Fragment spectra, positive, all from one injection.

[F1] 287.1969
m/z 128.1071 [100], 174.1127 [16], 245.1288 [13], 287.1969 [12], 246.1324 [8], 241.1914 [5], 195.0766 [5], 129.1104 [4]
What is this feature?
Likely formula C14H26N2O4 ([M+H]+, ion C14H27N2O4+). Class: Carboxylic acids and derivatives. RT 158 s.
Annotated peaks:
- 128.1071 C7H14NO+ (loss of C7H13NO3)
- 174.1127 C8H16NO3+ (loss of C6H11NO)
- 241.1914 C13H25N2O2+ (loss of CH2O2)
- 287.1969 C14H27N2O4+ precursor

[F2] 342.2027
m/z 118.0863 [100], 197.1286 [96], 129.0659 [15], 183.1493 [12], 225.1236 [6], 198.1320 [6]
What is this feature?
Tentative composition C16H28N3O5+. RT 160 s.
Annotated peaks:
- 118.0863 C5H12NO2+
- 129.0659 C5H9N2O2+
- 183.1493 C10H19N2O+ (loss of C6H9NO4)
- 197.1286 C10H17N2O2+ (loss of C6H11NO3)
- 225.1236 C11H17N2O3+ (loss of C5H11NO2)

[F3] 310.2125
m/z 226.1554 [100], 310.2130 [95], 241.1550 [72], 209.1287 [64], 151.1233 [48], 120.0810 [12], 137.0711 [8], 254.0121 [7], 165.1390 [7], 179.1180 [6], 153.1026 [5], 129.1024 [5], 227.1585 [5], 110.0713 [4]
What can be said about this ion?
The ion is C16H28N3O3+. RT 162 s.
Annotated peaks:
- 110.0713 C5H8N3+
- 120.0810 C8H10N+ (loss of C8H18N2O3)
- 129.1024 C6H13N2O+ (loss of C10H15NO2)
- 137.0711 C7H9N2O+ (loss of C9H19NO2)
- 151.1233 C9H15N2+ (loss of C7H13NO3)
- 153.1026 C8H13N2O+ (loss of C8H15NO2)
- 165.1390 C10H17N2+ (loss of C6H11NO3)
- 179.1180 C10H15N2O+ (loss of C6H13NO2)
- 209.1287 C11H17N2O2+ (loss of C5H11NO)
- 226.1554 C11H20N3O2+ (loss of C5H8O)
- 241.1550 C12H21N2O3+ (loss of C4H7N)
- 310.2130 C16H28N3O3+ precursor

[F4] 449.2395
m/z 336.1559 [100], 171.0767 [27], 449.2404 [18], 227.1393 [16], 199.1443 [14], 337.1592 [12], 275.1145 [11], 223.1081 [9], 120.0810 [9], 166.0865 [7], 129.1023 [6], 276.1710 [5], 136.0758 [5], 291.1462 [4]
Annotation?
Likely formula C22H32N4O6 ([M+H]+, ion C22H33N4O6+). RT 165 s.
Annotated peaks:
- 120.0810 C8H10N+
- 129.1023 C6H13N2O+
- 136.0758 C8H10NO+
- 166.0865 C9H12NO2+
- 171.0767 C7H11N2O3+
- 199.1443 C10H19N2O2+
- 223.1081 C11H15N2O3+
- 227.1393 C11H19N2O3+
- 275.1145 C13H15N4O3+ (loss of C9H18O3)
- 276.1710 C15H22N3O2+ (loss of C7H11NO4)
- 291.1462 C14H19N4O3+ (loss of C8H14O3)
- 336.1559 C16H22N3O5+ (loss of C6H11NO)
- 449.2404 C22H33N4O6+ precursor

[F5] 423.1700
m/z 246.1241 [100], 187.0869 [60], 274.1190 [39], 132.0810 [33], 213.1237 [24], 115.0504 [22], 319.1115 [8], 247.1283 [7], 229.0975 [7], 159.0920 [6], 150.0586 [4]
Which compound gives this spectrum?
Likely formula C19H26N4O5S ([M+H]+, ion C19H27N4O5S+). RT 165 s.
Annotated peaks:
- 115.0504 C4H7N2O2+
- 132.0810 C9H10N+
- 150.0586 C5H12NO2S+
- 159.0920 C10H11N2+
- 187.0869 C11H11N2O+
- 213.1237 C10H17N2O3+
- 246.1241 C13H16N3O2+ (loss of C6H11NO3S)
- 274.1190 C14H16N3O3+ (loss of C5H11NO2S)
- 319.1115 C16H19N2O3S+ (loss of C3H8N2O2)
Chance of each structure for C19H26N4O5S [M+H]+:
- CSCCC(NC(=O)C(Cc1c[nH]c2ccccc12)NC(=O)C(N)CO)C(=O)O: 42%
- other: 58%

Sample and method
Species: Pseudomonas sp. NP10-3
Instrument: Q Exactive
Method: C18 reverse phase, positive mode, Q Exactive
Material: culture supernatant
Strain: Pseudomonas sp. NP10-3
Medium: R2A
Extract: methanol-water (1:1)
Title: Populus trees 153 microbial isolates
